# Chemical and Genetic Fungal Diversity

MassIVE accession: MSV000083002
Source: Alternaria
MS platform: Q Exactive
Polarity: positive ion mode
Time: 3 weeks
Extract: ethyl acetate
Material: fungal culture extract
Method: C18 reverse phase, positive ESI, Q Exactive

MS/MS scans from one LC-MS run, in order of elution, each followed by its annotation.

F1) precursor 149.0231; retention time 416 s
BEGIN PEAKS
65.0386;2 "C5H5+ loss of C3O3"
81.0700;1
93.0333;1 "C6H5O+ loss of C2O2"
93.0697;4
105.0334;5 "C7H5O+ loss of CO2"
107.0854;3
121.0282;18 "C7H5O2+ loss of CO"
121.0644;2
121.1005;2
149.0231;100 "C8H5O3+ (precursor)"
END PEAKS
Composition C8H5O3+; not identified further.

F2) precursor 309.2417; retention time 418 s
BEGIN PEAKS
67.0542;66 "C5H7+"
81.0697;100 "C6H9+"
93.0697;97 "C7H9+"
95.0853;64 "C7H11+"
105.0696;58 "C8H9+"
119.0852;65 "C9H11+"
121.1009;63
133.1009;67 "C10H13+"
217.1945;97 "C16H25+ loss of C3H8O3"
259.2050;68 "C18H27O+ loss of CH6O2"
END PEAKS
Composition C19H33O3+; not identified further.

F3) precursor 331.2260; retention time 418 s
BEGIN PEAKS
95.0489;22 "C6H7O+"
95.0853;19 "C7H11+"
109.1010;54 "C8H13+"
123.0438;20 "C7H7O2+"
135.1166;20 "C10H15+"
141.0543;20 "C7H9O3+"
191.1789;21 "C14H23+"
295.2050;19 "C21H27O+ loss of 2 H2O"
313.2153;30 "C21H29O2+ loss of H2O"
331.2252;100 "C21H31O3+ (precursor)"
END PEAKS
Composition C21H31O3+; not identified further.

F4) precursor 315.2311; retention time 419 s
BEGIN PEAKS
81.0697;18 "C6H9+"
95.0853;18 "C7H11+"
107.0853;32 "C8H11+"
109.1011;25 "C8H13+"
121.1009;24
161.1322;15 "C12H17+"
163.1112;17 "C11H15O+"
187.1477;16 "C14H19+"
259.2050;43 "C18H27O+ loss of C3H4O"
315.2301;100 "C21H31O2+ (precursor)"
END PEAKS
Composition C21H31O2+; not identified further.

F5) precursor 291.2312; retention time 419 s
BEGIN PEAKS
81.0697;27 "C6H9+"
93.0697;30 "C7H9+"
119.0852;22 "C9H11+"
121.1009;24
133.1008;31 "C10H13+"
147.1164;26 "C11H15+"
217.1945;64 "C16H25+ loss of C3H6O2"
241.1944;25 "C18H25+ loss of CH6O2"
259.2050;44 "C18H27O+ loss of CH4O"
291.2310;100 "C19H31O2+ (precursor)"
END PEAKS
Composition C19H31O2+; not identified further.
